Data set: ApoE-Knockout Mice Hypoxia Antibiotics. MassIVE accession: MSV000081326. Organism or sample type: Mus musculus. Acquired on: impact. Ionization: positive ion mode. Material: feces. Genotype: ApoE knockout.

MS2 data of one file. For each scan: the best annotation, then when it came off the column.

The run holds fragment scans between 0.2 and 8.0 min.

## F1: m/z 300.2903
80.0523   8
81.0711   8
82.0595   9
82.0747   7
83.0809   10
91.0550   10 "C7H7+"
93.0688   11 "C7H9+"
94.0693   7
95.0853   12 "C7H11+"
96.0837   14
97.0678   8
97.0872   8
97.0983   13
107.0861   13 "C8H11+"
109.1002   15 "C8H13+"
111.1175   14 "C8H15+"
131.0890   11
143.0861   10
150.1369   10
155.0874   10
162.1359   8
181.1800   9
197.0934   10
198.2154   10
199.1466   9
209.1285   7
236.2369   9 "C16H30N+ loss of C2H8O2"
238.1810   8
252.2681   75 "C17H34N+ loss of CH4O2"
253.2737   12
254.2807   10
262.2537   21
264.2678   57 "C18H34N+ loss of 2 H2O"
265.2732   13
282.2795   100 "C18H36NO+ loss of H2O"
283.2833   29
## F2: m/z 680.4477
57.0051   6
83.0736   8
125.0014   6
184.0741   100 "C5H15NO4P+"
185.0731   10
185.0983   6
186.0737   9
192.9251   7
264.2433   4
303.1861   5
317.1482   8
346.2054   6
368.3999   6
424.2115   5 "C18H35NO8P+"
477.2971   6 "C24H46O7P+"
486.3321   7 "C26H49NO5P+"
523.2370   6
548.3288   6
646.3854   6
653.6021   5
677.4810   18
678.4850   20
678.5356   5
## F3: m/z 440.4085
102.0909   21 "C5H12NO+"
109.1001   5 "C8H13+"
123.1164   4 "C9H15+"
283.2184   6
283.2631   100 "C18H35O2+"
284.2665   22
300.2452   4
300.2889   20 "C18H38NO2+"
340.3197   94 "C21H42NO2+"
341.3262   29
342.3270   6
440.4078   36 "C27H54NO3+ (precursor)"
## F4: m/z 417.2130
104.0542   6
106.0645   26 "C7H8N+"
110.0692   8
116.0699   26 "C5H10NO2+"
120.0798   20 "C8H10N+"
127.0870   100 "C6H11N2O+"
128.0889   10
130.0618   7 "C4H8N3O2+"
132.0796   7 "C9H10N+"
146.0621   6
155.0817   74 "C7H11N2O2+"
156.0810   7 "C11H10N+"
159.0895   11
160.0448   13
162.0902   11
175.0934   7
177.1039   11
188.0696   8 "C11H10NO2+"
188.1081   8 "C12H14NO+"
189.1163   9
190.1252   7
192.0478   7
202.1168   22
203.1242   9
204.1065   7
204.1384   25 "C13H18NO+"
205.1427   14 "C10H21O4+"
217.1345   12 "C13H17N2O+"
232.1347   14
233.1399   10 "C12H17N4O+"
234.1389   9
250.1450   20 "C14H20NO3+"
251.1468   14
252.1567   7 "C9H22N3O5+"
274.1548   12 "C15H20N3O2+"
302.1500   9 "C16H20N3O3+"
## F5: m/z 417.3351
93.0546   9 "C3H9O3+"
97.0646   35 "C6H9O+"
107.0852   18 "C8H11+"
109.1018   12 "C8H13+"
119.0864   16 "C9H11+"
123.1146   10
125.0585   15 "C7H9O2+"
133.1023   16
135.0834   12
135.1186   11
146.9790   11
147.1187   10
149.0979   30
157.0996   10
159.1172   27 "C12H15+"
160.1239   10 "C12H16+•"
161.1337   9
163.1126   15 "C11H15O+"
171.1172   10 "C13H15+"
173.1347   15
175.1134   9
175.1530   14
177.1278   100 "C12H17O+"
185.1324   12 "C14H17+"
187.1487   10 "C14H19+"
189.1324   12
201.1299   12
211.1513   22
223.2070   11
229.1625   14
243.1732   19 "C17H23O+"
303.2721   10
381.3156   27 "C27H41O+ loss of 2 H2O"
399.3233   19 "C27H43O2+ loss of H2O"
400.3242   13
417.3362   24 "C27H45O3+ (precursor)"

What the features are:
F1 (300.2903): Ion C18H38NO2+, likely [M+H]+ of C18H37NO2; structure open. (p = 0.80). RT 3.2 min.
F2 (680.4477): [M+H]+ of PC 26:1;O2, C34H66NO10P. (p = 0.92). RT 5.2 min.
F3 (440.4085): Ion C27H54NO3+, likely [M+H]+ of C27H53NO3; structure open. Likely class: Fatty Acyls. RT 4.3 min.
Structure candidates for C27H53NO3 [M+H]+, most likely first: CCCCCCCCCCCCCCCC(=O)OCCN1C(C)(C)CC(O)CC1(C)C (in silico) (21%); not listed (79%)
F4 (417.2130): Ion C21H29N4O5+, likely [M+H]+ of C21H28N4O5; structure open. Likely class: Polypeptides. (p = 0.96). RT 1.9 min.
Structure candidates for C21H28N4O5 [M+H]+, most likely first: NCC(=O)N1CCCC1C(=O)NC(Cc1ccccc1)C(=O)N1CCCC1C(=O)O (in silico) (22%); not listed (78%)
F5 (417.3351): Composition C27H45O3+; not identified further. Likely class: Steroids and steroid derivatives. (p = 1.00). RT 4.0 min.
